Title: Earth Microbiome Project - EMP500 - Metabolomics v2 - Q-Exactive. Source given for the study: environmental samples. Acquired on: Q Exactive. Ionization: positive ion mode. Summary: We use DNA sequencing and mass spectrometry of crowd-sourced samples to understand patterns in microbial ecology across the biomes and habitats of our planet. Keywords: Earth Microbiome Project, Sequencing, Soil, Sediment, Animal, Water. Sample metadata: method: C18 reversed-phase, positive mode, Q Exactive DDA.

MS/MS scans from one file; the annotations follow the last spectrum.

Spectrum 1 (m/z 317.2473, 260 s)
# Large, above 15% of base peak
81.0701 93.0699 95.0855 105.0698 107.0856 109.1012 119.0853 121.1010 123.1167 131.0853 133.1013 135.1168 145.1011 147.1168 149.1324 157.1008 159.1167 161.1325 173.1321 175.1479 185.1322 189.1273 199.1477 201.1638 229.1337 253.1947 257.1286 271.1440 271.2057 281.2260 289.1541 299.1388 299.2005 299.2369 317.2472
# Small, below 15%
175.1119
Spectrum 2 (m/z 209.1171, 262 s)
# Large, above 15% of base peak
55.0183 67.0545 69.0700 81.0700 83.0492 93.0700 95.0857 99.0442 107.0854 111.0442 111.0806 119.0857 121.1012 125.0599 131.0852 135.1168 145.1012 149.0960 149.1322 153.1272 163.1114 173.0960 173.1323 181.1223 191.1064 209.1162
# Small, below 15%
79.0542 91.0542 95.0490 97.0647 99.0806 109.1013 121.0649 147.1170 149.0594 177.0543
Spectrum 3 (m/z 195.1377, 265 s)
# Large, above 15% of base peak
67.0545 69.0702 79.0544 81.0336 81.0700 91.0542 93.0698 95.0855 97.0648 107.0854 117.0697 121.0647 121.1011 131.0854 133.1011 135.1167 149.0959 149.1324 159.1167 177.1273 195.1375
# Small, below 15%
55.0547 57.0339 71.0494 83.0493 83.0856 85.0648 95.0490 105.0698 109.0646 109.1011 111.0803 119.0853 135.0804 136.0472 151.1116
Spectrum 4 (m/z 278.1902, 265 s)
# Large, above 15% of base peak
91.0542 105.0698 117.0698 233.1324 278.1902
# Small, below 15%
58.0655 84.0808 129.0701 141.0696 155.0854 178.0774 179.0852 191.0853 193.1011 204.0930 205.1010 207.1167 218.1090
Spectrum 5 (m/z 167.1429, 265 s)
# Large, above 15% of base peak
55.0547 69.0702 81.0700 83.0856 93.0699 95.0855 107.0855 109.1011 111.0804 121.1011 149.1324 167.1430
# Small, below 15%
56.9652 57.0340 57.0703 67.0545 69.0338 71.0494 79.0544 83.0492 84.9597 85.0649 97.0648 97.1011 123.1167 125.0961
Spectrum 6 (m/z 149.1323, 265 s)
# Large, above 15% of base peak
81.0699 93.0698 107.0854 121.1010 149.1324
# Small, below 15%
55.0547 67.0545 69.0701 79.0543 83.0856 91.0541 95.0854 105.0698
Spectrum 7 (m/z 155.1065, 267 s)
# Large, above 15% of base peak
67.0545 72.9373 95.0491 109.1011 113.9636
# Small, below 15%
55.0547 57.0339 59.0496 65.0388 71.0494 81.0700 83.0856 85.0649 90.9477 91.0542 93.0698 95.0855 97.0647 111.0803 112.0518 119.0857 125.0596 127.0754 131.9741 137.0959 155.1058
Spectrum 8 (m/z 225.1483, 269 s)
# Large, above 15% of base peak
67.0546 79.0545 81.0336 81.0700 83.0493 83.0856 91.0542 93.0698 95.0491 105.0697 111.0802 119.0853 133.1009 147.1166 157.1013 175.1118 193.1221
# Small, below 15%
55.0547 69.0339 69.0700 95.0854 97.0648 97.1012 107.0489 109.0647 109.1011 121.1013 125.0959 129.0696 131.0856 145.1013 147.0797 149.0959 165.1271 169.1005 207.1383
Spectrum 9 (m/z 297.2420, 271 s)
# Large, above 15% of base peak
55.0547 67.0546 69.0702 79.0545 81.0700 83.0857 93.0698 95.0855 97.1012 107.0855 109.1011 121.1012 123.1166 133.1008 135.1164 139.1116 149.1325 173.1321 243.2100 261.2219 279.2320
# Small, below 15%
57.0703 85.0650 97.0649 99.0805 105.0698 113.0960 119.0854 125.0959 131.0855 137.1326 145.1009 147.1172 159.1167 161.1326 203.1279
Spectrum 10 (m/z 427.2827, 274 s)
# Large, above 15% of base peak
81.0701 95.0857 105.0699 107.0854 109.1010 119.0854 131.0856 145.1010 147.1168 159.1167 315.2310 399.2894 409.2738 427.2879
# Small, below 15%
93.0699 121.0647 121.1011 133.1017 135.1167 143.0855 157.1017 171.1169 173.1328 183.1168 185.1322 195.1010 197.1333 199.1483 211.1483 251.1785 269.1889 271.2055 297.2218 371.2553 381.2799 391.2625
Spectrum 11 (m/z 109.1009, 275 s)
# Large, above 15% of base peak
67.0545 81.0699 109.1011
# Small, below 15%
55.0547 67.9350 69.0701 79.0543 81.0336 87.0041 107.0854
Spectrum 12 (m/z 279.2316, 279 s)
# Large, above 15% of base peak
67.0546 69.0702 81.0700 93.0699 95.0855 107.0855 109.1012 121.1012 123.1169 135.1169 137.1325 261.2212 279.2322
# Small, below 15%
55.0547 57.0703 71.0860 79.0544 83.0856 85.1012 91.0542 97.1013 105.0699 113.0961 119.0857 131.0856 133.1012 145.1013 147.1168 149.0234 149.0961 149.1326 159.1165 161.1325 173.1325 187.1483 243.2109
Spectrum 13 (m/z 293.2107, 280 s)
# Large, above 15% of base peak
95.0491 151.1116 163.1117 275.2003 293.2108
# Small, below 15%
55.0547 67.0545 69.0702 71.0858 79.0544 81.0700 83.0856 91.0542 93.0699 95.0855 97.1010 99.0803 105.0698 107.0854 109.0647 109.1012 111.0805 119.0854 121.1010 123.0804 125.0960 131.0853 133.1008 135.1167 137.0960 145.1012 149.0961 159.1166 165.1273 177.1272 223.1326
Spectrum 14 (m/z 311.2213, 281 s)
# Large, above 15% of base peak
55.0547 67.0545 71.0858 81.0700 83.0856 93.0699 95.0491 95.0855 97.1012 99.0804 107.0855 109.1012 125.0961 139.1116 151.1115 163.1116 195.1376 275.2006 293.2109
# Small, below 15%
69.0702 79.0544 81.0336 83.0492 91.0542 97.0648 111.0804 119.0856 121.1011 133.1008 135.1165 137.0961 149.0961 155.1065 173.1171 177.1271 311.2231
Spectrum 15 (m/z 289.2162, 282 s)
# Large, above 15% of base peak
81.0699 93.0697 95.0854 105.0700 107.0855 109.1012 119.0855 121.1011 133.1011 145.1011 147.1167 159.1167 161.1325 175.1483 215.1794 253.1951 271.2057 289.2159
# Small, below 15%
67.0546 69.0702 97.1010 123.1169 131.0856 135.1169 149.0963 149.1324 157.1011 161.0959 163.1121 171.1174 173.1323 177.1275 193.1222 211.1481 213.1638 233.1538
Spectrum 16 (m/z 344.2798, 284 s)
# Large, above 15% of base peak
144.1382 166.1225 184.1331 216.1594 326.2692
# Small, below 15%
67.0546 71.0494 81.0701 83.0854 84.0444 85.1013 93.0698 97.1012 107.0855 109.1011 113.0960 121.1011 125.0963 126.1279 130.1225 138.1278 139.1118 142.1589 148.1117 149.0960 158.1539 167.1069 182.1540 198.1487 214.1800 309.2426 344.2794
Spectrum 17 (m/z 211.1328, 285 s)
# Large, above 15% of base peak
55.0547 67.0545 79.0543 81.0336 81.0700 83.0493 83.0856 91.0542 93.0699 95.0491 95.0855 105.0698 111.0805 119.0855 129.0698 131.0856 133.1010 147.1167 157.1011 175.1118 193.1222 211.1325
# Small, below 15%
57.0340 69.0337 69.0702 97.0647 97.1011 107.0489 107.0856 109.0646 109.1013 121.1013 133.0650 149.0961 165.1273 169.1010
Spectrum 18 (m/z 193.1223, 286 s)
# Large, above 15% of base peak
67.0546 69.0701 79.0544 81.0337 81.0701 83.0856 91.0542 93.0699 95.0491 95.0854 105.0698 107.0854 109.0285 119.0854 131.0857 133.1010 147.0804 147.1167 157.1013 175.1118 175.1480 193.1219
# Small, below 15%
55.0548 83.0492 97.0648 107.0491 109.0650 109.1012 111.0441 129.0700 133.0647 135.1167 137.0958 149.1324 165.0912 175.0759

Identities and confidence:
1 (317.2473): Composition C21H33O2+; not identified further. Class: Steroids and steroid derivatives.
Fragment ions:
  317.2472: C21H33O2+ precursor
  299.2369: C21H31O+ (H2O lost)
  281.2260: C21H29+ (2 H2O lost)
  271.2057: C19H27O+ (C2H6O lost)
  253.1947: C19H25+ (C2H8O2 lost)
  201.1638: C15H21+
  199.1477: C15H19+
  189.1273: C13H17O+
  185.1322: C14H17+
  175.1479: C13H19+
  175.1119: C12H15O+
  173.1321: C13H17+
  161.1325: C12H17+
  159.1167: C12H15+
  157.1008: C12H13+
  149.1324: C11H17+
  147.1168: C11H15+
  145.1011: C11H13+
  135.1168: C10H15+
  133.1013: C10H13+
  131.0853: C10H11+
  123.1167: C9H15+
  119.0853: C9H11+
  109.1012: C8H13+
  107.0856: C8H11+
  105.0698: C8H9+
  95.0855: C7H11+
  93.0699: C7H9+
  81.0701: C6H9+
Structure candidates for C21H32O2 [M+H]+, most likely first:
  pregnenolone, CC(=O)C1CCC2C3CC=C4CC(O)CCC4(C)C3CCC12C: 0.17
  CCC1=CCC2C3CC=C4CC(O)CC(O)C4(C)C3CCC12C: 0.10
  CC12CCC3C(CC=C4CC(O)CCC43C)C1CCC2=CCO: 0.07
  other: 0.66
2 (209.1171): Composition C12H17O3+; not identified further.
Fragment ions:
  209.1162: C12H17O3+ precursor
  191.1064: C12H15O2+ (H2O lost)
  181.1223: C11H17O2+ (CO lost)
  173.0960: C12H13O+ (2 H2O lost)
  163.1114: C11H15O+ (CH2O2 lost)
  153.1272: C10H17O+ (C2O2 lost)
  149.0960: C10H13O+ (C2H4O2 lost)
  149.0594: C9H9O2+ (C3H8O lost)
  147.1170: C11H15+ (CH2O3 lost)
  145.1012: C11H13+ (CH2O2 + H2O lost)
  135.1168: C10H15+ (C2H2O3 lost)
  131.0852: C10H11+ (C2H6O3 lost)
  125.0599: C7H9O2+ (C5H8O lost)
  121.0649: C8H9O+ (C4H8O2 lost)
  119.0857: C9H11+ (C3H6O3 lost)
  111.0806: C7H11O+ (C5H6O2 lost)
  111.0442: C6H7O2+ (C6H10O lost)
  109.1013: C8H13+
  107.0854: C8H11+
  99.0806: C6H11O+
  99.0442: C5H7O2+
  97.0647: C6H9O+
  95.0857: C7H11+
  95.0490: C6H7O+
  93.0700: C7H9+
  91.0542: C7H7+
  83.0492: C5H7O+
  81.0700: C6H9+
  79.0542: C6H7+
  69.0700: C5H9+
  67.0545: C5H7+
  55.0183: C3H3O+
3 (195.1377): Composition C12H19O2+; not identified further.
Fragment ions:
  195.1375: C12H19O2+ precursor
  177.1273: C12H17O+ (H2O lost)
  159.1167: C12H15+ (2 H2O lost)
  151.1116: C10H15O+ (C2H4O lost)
  149.1324: C11H17+ (CH2O2 lost)
  149.0959: C10H13O+ (C2H6O lost)
  135.1167: C10H15+ (C2H4O2 lost)
  135.0804: C9H11O+ (C3H8O lost)
  133.1011: C10H13+ (C2H6O2 lost)
  131.0854: C10H11+ (C2H8O2 lost)
  121.0647: C8H9O+ (C4H10O lost)
  117.0697: C9H9+ (C3H10O2 lost)
  111.0803: C7H11O+ (C5H8O lost)
  109.1011: C8H13+ (C4H6O2 lost)
  109.0646: C7H9O+ (C5H10O lost)
  107.0854: C8H11+ (C4H8O2 lost)
  105.0698: C8H9+ (C4H10O2 lost)
  97.0648: C6H9O+ (C6H10O lost)
  95.0855: C7H11+
  95.0490: C6H7O+
  93.0698: C7H9+
  91.0542: C7H7+
  85.0648: C5H9O+
  83.0856: C6H11+
  83.0493: C5H7O+
  81.0700: C6H9+
  81.0336: C5H5O+
  79.0544: C6H7+
  71.0494: C4H7O+
  69.0702: C5H9+
  67.0545: C5H7+
  55.0547: C4H7+
4 (278.1902): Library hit: Amitriptyline; C20H23N; [M+H]+; CN(C)CCC=C1c2ccccc2CCc2ccccc21. Belongs to Benzenoids / Dibenzocycloheptenes.
Fragment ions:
  278.1902: C20H24N+ precursor
  233.1324: C18H17+ (C2H7N lost)
  218.1090: C17H14+•
  207.1167: C16H15+ from *C=C1c2ccccc2CCc2ccccc21
  205.1010: C16H13+ from *C=C1c2ccccc2CCc2ccccc21
  193.1011: C15H13+ (C5H11N lost)
  191.0853: C15H11+ (C5H13N lost)
  179.0852: C14H11+ (C6H13N lost)
  155.0854: C12H11+
  141.0696: C11H9+
  129.0701: C10H9+
  117.0698: C9H9+
  105.0698: C8H9+
  91.0542: C7H7+ benzyl/tropylium
  84.0808: C5H10N+
  58.0655: C3H8N+ dimethyliminium
5 (167.1429): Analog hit: 12-Hydroxy lauric acid | O=C(O)CCCCCCCCCCCO | [M+H-2H2O]+ | delta -14.0157 | -CH2. (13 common, 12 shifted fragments) Ion formula C11H19O+.
Fragment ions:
  167.1430: C11H19O+ precursor
  149.1324: C11H17+ (H2O lost)
  125.0961: C8H13O+ (C3H6 lost)
  123.1167: C9H15+ (C2H4O lost)
  111.0804: C7H11O+ (C4H8 lost)
  109.1011: C8H13+ (C3H6O lost)
  107.0855: C8H11+ (C3H8O lost)
  97.1011: C7H13+ (C4H6O lost)
  97.0648: C6H9O+ (C5H10 lost)
  95.0855: C7H11+ (C4H8O lost)
  93.0699: C7H9+ (C4H10O lost)
  85.0649: C5H9O+ (C6H10 lost)
  83.0856: C6H11+ (C5H8O lost)
  83.0492: C5H7O+ (C6H12 lost)
  81.0700: C6H9+ (C5H10O lost)
  79.0544: C6H7+ (C5H12O lost)
  71.0494: C4H7O+ (C7H12 lost)
  69.0702: C5H9+ (C6H10O lost)
  69.0338: C4H5O+ (C7H14 lost)
  67.0545: C5H7+
  57.0703: C4H9+
  57.0340: C3H5O+
  55.0547: C4H7+
6 (149.1323): Composition C11H17+; not identified further.
Fragment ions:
  149.1324: C11H17+ precursor
  107.0854: C8H11+ (C3H6 lost)
  95.0854: C7H11+ (C4H6 lost)
  93.0698: C7H9+ (C4H8 lost)
  91.0541: C7H7+ (C4H10 lost)
  81.0699: C6H9+ (C5H8 lost)
  79.0543: C6H7+ (C5H10 lost)
  69.0701: C5H9+ (C6H8 lost)
  67.0545: C5H7+ (C6H10 lost)
  55.0547: C4H7+ (C7H10 lost)
7 (155.1065): Ion C9H15O2+, likely [M+H]+ of C9H14O2; structure open.
Fragment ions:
  155.1058: C9H15O2+ precursor
  127.0754: C7H11O2+ (C2H4 lost)
  109.1011: C8H13+ (CH2O2 lost)
  97.0647: C6H9O+ (C3H6O lost)
  95.0855: C7H11+ (C2H4O2 lost)
  95.0491: C6H7O+ (C3H8O lost)
  91.0542: C7H7+ (C2H8O2 lost)
  83.0856: C6H11+ (C3H4O2 lost)
  81.0700: C6H9+ (C3H6O2 lost)
  71.0494: C4H7O+ (C5H8O lost)
  67.0545: C5H7+ (C4H8O2 lost)
  59.0496: C3H7O+ (C6H8O lost)
  55.0547: C4H7+
8 (225.1483): Ion C13H21O3+, likely [M+H]+ of C13H20O3; structure open.
Fragment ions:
  207.1383: C13H19O2+ (H2O lost)
  193.1221: C12H17O2+ (CH4O lost)
  175.1118: C12H15O+ (CH6O2 lost)
  165.1271: C11H17O+ (C2H4O2 lost)
  157.1013: C12H13+ (CH8O3 lost)
  149.0959: C10H13O+ (C3H8O2 lost)
  147.1166: C11H15+ (C2H6O3 lost)
  147.0797: C10H11O+ (C3H10O2 lost)
  145.1013: C11H13+ (C2H8O3 lost)
  133.1009: C10H13+ (C3H8O3 lost)
  131.0856: C10H11+ (C3H10O3 lost)
  129.0696: C10H9+ (C3H12O3 lost)
  125.0959: C8H13O+
  119.0853: C9H11+
  111.0802: C7H11O+
  109.1011: C8H13+
  109.0647: C7H9O+
  107.0489: C7H7O+
  105.0697: C8H9+
  97.1012: C7H13+
  97.0648: C6H9O+
  95.0854: C7H11+
  95.0491: C6H7O+
  93.0698: C7H9+
  91.0542: C7H7+
  83.0856: C6H11+
  83.0493: C5H7O+
  81.0700: C6H9+
  81.0336: C5H5O+
  79.0545: C6H7+
  69.0700: C5H9+
  69.0339: C4H5O+
  67.0546: C5H7+
  55.0547: C4H7+
Structure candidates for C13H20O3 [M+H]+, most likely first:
  methyl 8-(furan-2-yl)octanoate, COC(=O)CCCCCCCc1ccco1: 0.18
  other: 0.82
9 (297.2420): Composition C18H33O3+; not identified further.
Fragment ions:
  279.2320: C18H31O2+ (H2O lost)
  261.2219: C18H29O+ (2 H2O lost)
  243.2100: C18H27+ (3 H2O lost)
  161.1326: C12H17+
  159.1167: C12H15+
  149.1325: C11H17+
  147.1172: C11H15+
  145.1009: C11H13+
  139.1116: C9H15O+
  137.1326: C10H17+
  135.1164: C10H15+
  133.1008: C10H13+
  131.0855: C10H11+
  125.0959: C8H13O+
  123.1166: C9H15+
  119.0854: C9H11+
  113.0960: C7H13O+
  109.1011: C8H13+
  107.0855: C8H11+
  105.0698: C8H9+
  99.0805: C6H11O+
  97.1012: C7H13+
  97.0649: C6H9O+
  95.0855: C7H11+
  93.0698: C7H9+
  85.0650: C5H9O+
  83.0857: C6H11+
  81.0700: C6H9+
  79.0545: C6H7+
  69.0702: C5H9+
  67.0546: C5H7+
  57.0703: C4H9+
  55.0547: C4H7+
10 (427.2827): No confident match or formula.
11 (109.1009): Composition C8H13+; not identified further.
Fragment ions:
  109.1011: C8H13+ precursor
  81.0699: C6H9+ (C2H4 lost)
  79.0543: C6H7+ (C2H6 lost)
  69.0701: C5H9+ (C3H4 lost)
  67.0545: C5H7+ (C3H6 lost)
  55.0547: C4H7+ (C4H6 lost)
12 (279.2316): Composition C18H31O2+; not identified further. Class: Fatty Acyls.
Fragment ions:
  279.2322: C18H31O2+ precursor
  261.2212: C18H29O+ (H2O lost)
  243.2109: C18H27+ (2 H2O lost)
  161.1325: C12H17+
  149.1326: C11H17+
  149.0961: C10H13O+
  147.1168: C11H15+
  145.1013: C11H13+
  137.1325: C10H17+
  135.1169: C10H15+
  133.1012: C10H13+
  131.0856: C10H11+
  123.1169: C9H15+
  119.0857: C9H11+
  113.0961: C7H13O+
  109.1012: C8H13+
  107.0855: C8H11+
  105.0699: C8H9+
  97.1013: C7H13+
  95.0855: C7H11+
  93.0699: C7H9+
  91.0542: C7H7+
  85.1012: C6H13+
  83.0856: C6H11+
  81.0700: C6H9+
  79.0544: C6H7+
  71.0860: C5H11+
  69.0702: C5H9+
  67.0546: C5H7+
  57.0703: C4H9+
  55.0547: C4H7+
13 (293.2107): Composition C18H29O3+; not identified further.
Fragment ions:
  293.2108: C18H29O3+ precursor
  275.2003: C18H27O2+ (H2O lost)
  223.1326: C13H19O3+ (C5H10 lost)
  177.1272: C12H17O+
  165.1273: C11H17O+
  163.1117: C11H15O+
  159.1166: C12H15+
  151.1116: C10H15O+
  149.0961: C10H13O+
  145.1012: C11H13+
  137.0960: C9H13O+
  135.1167: C10H15+
  133.1008: C10H13+
  131.0853: C10H11+
  125.0960: C8H13O+
  123.0804: C8H11O+
  119.0854: C9H11+
  111.0805: C7H11O+
  109.1012: C8H13+
  109.0647: C7H9O+
  107.0854: C8H11+
  105.0698: C8H9+
  99.0803: C6H11O+
  97.1010: C7H13+
  95.0855: C7H11+
  95.0491: C6H7O+
  93.0699: C7H9+
  91.0542: C7H7+
  83.0856: C6H11+
  81.0700: C6H9+
  79.0544: C6H7+
  71.0858: C5H11+
  69.0702: C5H9+
  67.0545: C5H7+
  55.0547: C4H7+
14 (311.2213): Composition C18H31O4+; not identified further.
Fragment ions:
  311.2231: C18H31O4+ precursor
  293.2109: C18H29O3+ (H2O lost)
  275.2006: C18H27O2+ (2 H2O lost)
  195.1376: C12H19O2+
  177.1271: C12H17O+
  173.1171: C9H17O3+
  163.1116: C11H15O+
  155.1065: C9H15O2+
  151.1115: C10H15O+
  149.0961: C10H13O+
  139.1116: C9H15O+
  137.0961: C9H13O+
  135.1165: C10H15+
  133.1008: C10H13+
  125.0961: C8H13O+
  119.0856: C9H11+
  111.0804: C7H11O+
  109.1012: C8H13+
  107.0855: C8H11+
  99.0804: C6H11O+
  97.1012: C7H13+
  97.0648: C6H9O+
  95.0855: C7H11+
  95.0491: C6H7O+
  93.0699: C7H9+
  91.0542: C7H7+
  83.0856: C6H11+
  83.0492: C5H7O+
  81.0700: C6H9+
  81.0336: C5H5O+
  79.0544: C6H7+
  71.0858: C5H11+
  69.0702: C5H9+
  67.0545: C5H7+
  55.0547: C4H7+
15 (289.2162): Composition C19H29O2+; not identified further.
Fragment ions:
  289.2159: C19H29O2+ precursor
  271.2057: C19H27O+ (H2O lost)
  253.1951: C19H25+ (2 H2O lost)
  233.1538: C15H21O2+ (C4H8 lost)
  215.1794: C16H23+ (C3H6O2 lost)
  213.1638: C16H21+ (C3H8O2 lost)
  211.1481: C16H19+ (C3H10O2 lost)
  193.1222: C12H17O2+ (C7H12 lost)
  177.1275: C12H17O+
  175.1483: C13H19+
  173.1323: C13H17+
  171.1174: C13H15+
  163.1121: C11H15O+
  161.1325: C12H17+
  161.0959: C11H13O+
  159.1167: C12H15+
  157.1011: C12H13+
  149.1324: C11H17+
  149.0963: C10H13O+
  147.1167: C11H15+
  145.1011: C11H13+
  135.1169: C10H15+
  133.1011: C10H13+
  131.0856: C10H11+
  123.1169: C9H15+
  119.0855: C9H11+
  109.1012: C8H13+
  107.0855: C8H11+
  105.0700: C8H9+
  97.1010: C7H13+
  95.0854: C7H11+
  93.0697: C7H9+
  81.0699: C6H9+
  69.0702: C5H9+
  67.0546: C5H7+
16 (344.2798): Composition C19H38NO4+; not identified further.
Fragment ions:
  344.2794: C19H38NO4+ precursor
  326.2692: C19H36NO3+ (H2O lost)
  216.1594: C11H22NO3+
  214.1800: C12H24NO2+
  198.1487: C11H20NO2+
  184.1331: C10H18NO2+
  182.1540: C11H20NO+
  166.1225: C10H16NO+
  144.1382: C8H18NO+
  142.1589: C9H20N+
  125.0963: C8H13O+
  113.0960: C7H13O+
  109.1011: C8H13+
  81.0701: C6H9+
  71.0494: C4H7O+
  67.0546: C5H7+
17 (211.1328): Composition C12H19O3+; not identified further.
Fragment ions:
  211.1325: C12H19O3+ precursor
  193.1222: C12H17O2+ (H2O lost)
  175.1118: C12H15O+ (2 H2O lost)
  165.1273: C11H17O+ (CH2O2 lost)
  157.1011: C12H13+ (3 H2O lost)
  149.0961: C10H13O+ (C2H6O2 lost)
  147.1167: C11H15+ (CH2O2 + H2O lost)
  133.1010: C10H13+ (C2H6O3 lost)
  133.0650: C9H9O+ (C3H10O2 lost)
  131.0856: C10H11+ (C2H8O3 lost)
  129.0698: C10H9+ (C2H10O3 lost)
  119.0855: C9H11+ (C3H8O3 lost)
  111.0805: C7H11O+
  109.1013: C8H13+
  109.0646: C7H9O+
  107.0856: C8H11+
  107.0489: C7H7O+
  105.0698: C8H9+
  97.1011: C7H13+
  97.0647: C6H9O+
  95.0855: C7H11+
  95.0491: C6H7O+
  93.0699: C7H9+
  91.0542: C7H7+
  83.0856: C6H11+
  83.0493: C5H7O+
  81.0700: C6H9+
  81.0336: C5H5O+
  79.0543: C6H7+
  69.0702: C5H9+
  69.0337: C4H5O+
  67.0545: C5H7+
  57.0340: C3H5O+
  55.0547: C4H7+
18 (193.1223): Composition C12H17O2+; not identified further.
Fragment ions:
  193.1219: C12H17O2+ precursor
  175.1118: C12H15O+ (H2O lost)
  165.0912: C10H13O2+ (C2H4 lost)
  157.1013: C12H13+ (2 H2O lost)
  149.1324: C11H17+ (CO2 lost)
  147.1167: C11H15+ (CH2O2 lost)
  147.0804: C10H11O+ (C2H6O lost)
  137.0958: C9H13O+ (C3H4O lost)
  135.1167: C10H15+ (C2H2O2 lost)
  133.1010: C10H13+ (C2H4O2 lost)
  133.0647: C9H9O+ (C3H8O lost)
  131.0857: C10H11+ (C2H6O2 lost)
  129.0700: C10H9+ (C2H8O2 lost)
  119.0854: C9H11+ (C3H6O2 lost)
  111.0441: C6H7O2+ (C6H10 lost)
  109.1012: C8H13+ (C4H4O2 lost)
  109.0650: C7H9O+ (C5H8O lost)
  109.0285: C6H5O2+ (C6H12 lost)
  107.0854: C8H11+ (C4H6O2 lost)
  107.0491: C7H7O+ (C5H10O lost)
  105.0698: C8H9+ (C4H8O2 lost)
  97.0648: C6H9O+ (C6H8O lost)
  95.0854: C7H11+ (C5H6O2 lost)
  95.0491: C6H7O+ (C6H10O lost)
  93.0699: C7H9+
  91.0542: C7H7+
  83.0856: C6H11+
  83.0492: C5H7O+
  81.0701: C6H9+
  81.0337: C5H5O+
  79.0544: C6H7+
  69.0701: C5H9+
  67.0546: C5H7+
  55.0548: C4H7+
